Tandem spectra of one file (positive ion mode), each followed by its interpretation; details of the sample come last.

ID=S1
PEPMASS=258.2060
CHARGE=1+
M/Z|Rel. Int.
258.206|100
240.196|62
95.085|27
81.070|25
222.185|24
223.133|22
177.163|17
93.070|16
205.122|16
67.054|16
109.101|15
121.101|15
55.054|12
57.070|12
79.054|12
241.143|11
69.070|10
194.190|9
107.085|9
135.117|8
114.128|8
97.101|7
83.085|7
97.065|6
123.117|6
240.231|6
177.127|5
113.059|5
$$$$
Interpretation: The ion is C14H28NO3+. (p = 0.98). RT = 2.9 min.
Fragment ions: 258.206: C14H28NO3+ (precursor) | 240.196: C14H26NO2+ | 222.185: C14H24NO+ | 194.190: C13H24N+ | 177.163: C13H21+ | 177.127: C12H17O+ | 135.117: C10H15+ | 123.117: C9H15+ | 114.128: C7H16N+ | 113.059: C6H9O2+ | 109.101: C8H13+ | 107.085: C8H11+ | 97.101: C7H13+ | 97.065: C6H9O+ | 95.085: C7H11+ | 93.070: C7H9+ | 83.085: C6H11+ | 81.070: C6H9+ | 79.054: C6H7+ | 69.070: C5H9+ | 67.054: C5H7+ | 57.070: C4H9+ | 55.054: C4H7+

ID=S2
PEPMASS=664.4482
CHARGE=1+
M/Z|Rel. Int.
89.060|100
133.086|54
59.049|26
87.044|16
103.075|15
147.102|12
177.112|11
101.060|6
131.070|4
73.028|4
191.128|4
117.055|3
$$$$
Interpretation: Ion C30H66NO14+, likely [M+NH4]+ of C30H62O14; structure open. Class: Organooxygen compounds. (p = 0.97). RT = 2.9 min.
Fragment ions: 177.112: C8H17O4+ | 147.102: C7H15O3+ | 133.086: C6H13O3+ | 131.070: C6H11O3+ | 103.075: C5H11O2+ | 101.060: C5H9O2+ | 89.060: C4H9O2+ | 87.044: C4H7O2+ | 59.049: C3H7O+

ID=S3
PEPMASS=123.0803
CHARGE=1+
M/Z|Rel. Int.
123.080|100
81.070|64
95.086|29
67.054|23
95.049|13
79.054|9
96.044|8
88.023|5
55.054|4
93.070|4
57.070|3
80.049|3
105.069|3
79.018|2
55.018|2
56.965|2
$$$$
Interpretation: The ion is C8H11O+. (p = 1.00). RT = 2.9 min.
Fragment ions: 123.080: C8H11O+ (precursor) | 105.069: C8H9+ | 95.086: C7H11+ | 95.049: C6H7O+ | 93.070: C7H9+ | 81.070: C6H9+ | 79.054: C6H7+ | 67.054: C5H7+ | 57.070: C4H9+ | 55.054: C4H7+

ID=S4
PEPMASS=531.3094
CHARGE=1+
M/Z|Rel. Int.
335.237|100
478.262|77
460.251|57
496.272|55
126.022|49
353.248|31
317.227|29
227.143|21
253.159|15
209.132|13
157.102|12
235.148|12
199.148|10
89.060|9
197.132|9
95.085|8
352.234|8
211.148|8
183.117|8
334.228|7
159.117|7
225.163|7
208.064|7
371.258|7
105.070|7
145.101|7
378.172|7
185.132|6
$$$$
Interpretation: Level 3: related to the [M+NH4]+ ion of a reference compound, CC(CCC(=O)O)C1CCC2C3C(O)CC4CC(NCCS(=O)(=O)O)CCC4(C)C3CC(O)C12C, with -H2 (-2.0157 Da). Formula C26H43NO7S, [M+NH4]+. The formula is firmer than the structure. RT = 2.9 min.
Fragment ions: 496.272: C26H42NO6S+ | 478.262: C26H40NO5S+ | 460.251: C26H38NO4S+ | 227.143: C16H19O+ | 225.163: C17H21+ | 211.148: C16H19+ | 199.148: C15H19+ | 197.132: C15H17+ | 185.132: C14H17+ | 183.117: C14H15+ | 159.117: C12H15+ | 157.102: C12H13+ | 145.101: C11H13+ | 126.022: C2H8NO3S+ | 105.070: C8H9+ | 95.085: C7H11+

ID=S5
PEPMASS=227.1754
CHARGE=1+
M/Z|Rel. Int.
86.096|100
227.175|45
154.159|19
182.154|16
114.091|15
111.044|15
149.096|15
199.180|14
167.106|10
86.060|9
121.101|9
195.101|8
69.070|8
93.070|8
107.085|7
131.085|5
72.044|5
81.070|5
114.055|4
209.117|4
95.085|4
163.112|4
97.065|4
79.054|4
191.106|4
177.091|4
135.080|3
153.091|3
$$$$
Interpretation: Ion C12H23N2O2+, likely [M+H]+ of C12H22N2O2; structure open. Class: Carboxylic acids and derivatives. (p = 0.97). RT = 2.9 min.
Fragment ions: 227.175: C12H23N2O2+ (precursor) | 199.180: C11H23N2O+ | 182.154: C11H20NO+ | 167.106: C10H15O2+ | 163.112: C11H15O+ | 154.159: C10H20N+ | 149.096: C10H13O+ | 131.085: C10H11+ | 114.091: C6H12NO+ | 114.055: C5H8NO2+ | 111.044: C6H7O2+ | 107.085: C8H11+ | 97.065: C6H9O+ | 95.085: C7H11+ | 93.070: C7H9+ | 86.096: C5H12N+ | 86.060: C4H8NO+ | 81.070: C6H9+ | 79.054: C6H7+ | 72.044: C3H6NO+ | 69.070: C5H9+
Ranked candidates for C12H22N2O2 [M+H]+: Cyclo(L-leucyl-leucyl), CC(C)CC1NC(=O)C(CC(C)C)NC1=O (0.44) | Cyclo-(Leu-Ile), CCC(C)C1N=C(O)C(CC(C)C)N=C1O (0.17) | cyclo(L-isoleucyl-isoleucyl), CCC(C)C1NC(=O)C(C(C)CC)NC1=O (0.04) | something else (0.35)

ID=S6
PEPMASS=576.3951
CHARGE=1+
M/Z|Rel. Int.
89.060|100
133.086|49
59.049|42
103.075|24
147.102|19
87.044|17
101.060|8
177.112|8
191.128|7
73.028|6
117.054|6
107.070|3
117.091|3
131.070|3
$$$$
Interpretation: Ion C26H58NO12+, likely [M+NH4]+ of C26H54O12; structure open. Class: Organooxygen compounds. (p = 0.98). RT = 2.9 min.
Fragment ions: 191.128: C9H19O4+ | 177.112: C8H17O4+ | 147.102: C7H15O3+ | 133.086: C6H13O3+ | 117.054: C5H9O3+ | 103.075: C5H11O2+ | 101.060: C5H9O2+ | 89.060: C4H9O2+ | 87.044: C4H7O2+ | 73.028: C3H5O2+ | 59.049: C3H7O+
Ranked candidates for C26H54O12 [M+NH4]+: COCCOCCOCCOCCOCCOCCOCCOCCOCCOCCOCCOC(C)C (0.21) | CCCOCCOCCOCCOCCOCCOCCOCCOCCOCCOCCOCCOC (0.09) | CCCOCCOCCOCCOCC(COCCOCCOCCOC)OCCOCCOCCOC (0.04) | something else (0.66)

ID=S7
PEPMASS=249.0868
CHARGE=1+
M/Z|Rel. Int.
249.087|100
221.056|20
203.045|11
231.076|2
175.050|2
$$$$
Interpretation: Ion C12H13N2O4+, likely [M+H]+ of C12H12N2O4; structure open. (p = 0.98). RT = 2.9 min.
Fragment ions: 249.087: C12H13N2O4+ (precursor) | 231.076: C12H11N2O3+ | 221.056: C10H9N2O4+ | 203.045: C10H7N2O3+ | 175.050: C9H7N2O2+
Ranked candidates for C12H12N2O4 [M+H]+: Hydroxynalidixic acid, CCn1cc(C(=O)O)c(=O)c2ccc(CO)nc21 (0.10) | CCn1cc(C(=O)O)c(=O)c2cc(O)c(C)nc21 (0.04) | something else (0.86)

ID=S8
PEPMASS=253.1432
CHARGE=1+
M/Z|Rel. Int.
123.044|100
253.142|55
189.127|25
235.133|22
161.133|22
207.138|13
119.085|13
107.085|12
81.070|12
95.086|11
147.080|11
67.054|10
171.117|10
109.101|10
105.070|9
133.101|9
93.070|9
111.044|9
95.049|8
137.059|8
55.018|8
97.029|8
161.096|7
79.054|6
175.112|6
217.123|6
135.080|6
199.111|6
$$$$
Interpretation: The ion is C14H21O4+. (p = 1.00). RT = 2.9 min.
Fragment ions: 253.142: C14H21O4+ (precursor) | 235.133: C14H19O3+ | 217.123: C14H17O2+ | 207.138: C13H19O2+ | 199.111: C14H15O+ | 189.127: C13H17O+ | 175.112: C12H15O+ | 171.117: C13H15+ | 161.133: C12H17+ | 161.096: C11H13O+ | 147.080: C10H11O+ | 137.059: C8H9O2+ | 135.080: C9H11O+ | 133.101: C10H13+ | 123.044: C7H7O2+ | 119.085: C9H11+ | 111.044: C6H7O2+ | 109.101: C8H13+ | 107.085: C8H11+ | 105.070: C8H9+ | 97.029: C5H5O2+ | 95.086: C7H11+ | 95.049: C6H7O+ | 93.070: C7H9+ | 81.070: C6H9+ | 79.054: C6H7+ | 67.054: C5H7+ | 55.018: C3H3O+

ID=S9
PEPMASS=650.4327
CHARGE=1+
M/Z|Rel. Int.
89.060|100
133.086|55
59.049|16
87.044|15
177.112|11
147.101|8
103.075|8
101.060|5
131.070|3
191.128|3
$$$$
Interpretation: Ion C29H64NO14+, likely [M+NH4]+ of C29H60O14; structure open. Class: Organooxygen compounds. (p = 0.92). RT = 2.9 min.
Fragment ions: 177.112: C8H17O4+ | 147.101: C7H15O3+ | 133.086: C6H13O3+ | 103.075: C5H11O2+ | 101.060: C5H9O2+ | 89.060: C4H9O2+ | 87.044: C4H7O2+ | 59.049: C3H7O+

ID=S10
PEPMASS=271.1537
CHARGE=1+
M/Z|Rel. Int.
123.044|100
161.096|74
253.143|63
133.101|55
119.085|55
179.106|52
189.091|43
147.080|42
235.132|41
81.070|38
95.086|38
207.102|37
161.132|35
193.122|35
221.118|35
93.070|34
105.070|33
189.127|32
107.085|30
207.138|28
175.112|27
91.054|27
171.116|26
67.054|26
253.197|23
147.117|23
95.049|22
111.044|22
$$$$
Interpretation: The ion is C14H23O5+. (p = 1.00). RT = 2.9 min.
Fragment ions: 253.143: C14H21O4+ | 235.132: C14H19O3+ | 221.118: C13H17O3+ | 207.138: C13H19O2+ | 207.102: C12H15O3+ | 193.122: C12H17O2+ | 189.127: C13H17O+ | 189.091: C12H13O2+ | 179.106: C11H15O2+ | 175.112: C12H15O+ | 171.116: C13H15+ | 161.132: C12H17+ | 161.096: C11H13O+ | 147.117: C11H15+ | 147.080: C10H11O+ | 133.101: C10H13+ | 123.044: C7H7O2+ | 119.085: C9H11+ | 111.044: C6H7O2+ | 107.085: C8H11+ | 105.070: C8H9+ | 95.086: C7H11+ | 95.049: C6H7O+ | 93.070: C7H9+ | 91.054: C7H7+ | 81.070: C6H9+ | 67.054: C5H7+

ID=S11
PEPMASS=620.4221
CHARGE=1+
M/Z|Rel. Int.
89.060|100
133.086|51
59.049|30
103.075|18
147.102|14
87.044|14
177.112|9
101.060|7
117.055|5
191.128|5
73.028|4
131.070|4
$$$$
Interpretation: Ion C28H62NO13+, likely [M+NH4]+ of C28H58O13; structure open. Class: Organooxygen compounds. (p = 0.96). RT = 2.9 min.
Fragment ions: 191.128: C9H19O4+ | 177.112: C8H17O4+ | 147.102: C7H15O3+ | 133.086: C6H13O3+ | 117.055: C5H9O3+ | 103.075: C5H11O2+ | 101.060: C5H9O2+ | 89.060: C4H9O2+ | 87.044: C4H7O2+ | 73.028: C3H5O2+ | 59.049: C3H7O+

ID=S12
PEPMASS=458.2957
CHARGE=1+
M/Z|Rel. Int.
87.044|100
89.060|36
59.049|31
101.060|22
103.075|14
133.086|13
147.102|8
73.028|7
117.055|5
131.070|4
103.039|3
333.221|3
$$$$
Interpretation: Ion C20H44NO10+, likely [M+NH4]+ of C20H40O10; structure open. (p = 0.95). RT = 2.9 min.
Fragment ions: 147.102: C7H15O3+ | 133.086: C6H13O3+ | 131.070: C6H11O3+ | 117.055: C5H9O3+ | 103.075: C5H11O2+ | 101.060: C5H9O2+ | 89.060: C4H9O2+ | 87.044: C4H7O2+ | 73.028: C3H5O2+ | 59.049: C3H7O+
Ranked candidates for C20H40O10 [M+NH4]+: CCOC(=O)CCOCCOCCOCCOCCOCCOCCOCCOC (0.23) | CCOCCOCCOCCOCCOCCOCCOCCOCCC(=O)OC (0.14) | something else (0.63)

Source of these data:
Source given for the study: community of bacterial strains
Mass spectrometer: Q Exactive Plus
Preparation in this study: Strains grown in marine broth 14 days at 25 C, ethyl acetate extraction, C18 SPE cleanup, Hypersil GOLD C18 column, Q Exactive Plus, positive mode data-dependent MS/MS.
Study design: Bacterial strains were isolated from the Neptune's Cup sponge Cliona patera, grown in marine broth and extracted with ethyl acetate. Extracts of quorum sensing inhibitory strains were profiled by LC-MS/MS molecular networking to compare their chemistry.
Sample metadata: setting: sponge inner cup; material: bacterial culture ethyl acetate extract; medium: marine broth; extract: ethyl acetate; method: Q Exactive Plus, C18, positive mode
Study: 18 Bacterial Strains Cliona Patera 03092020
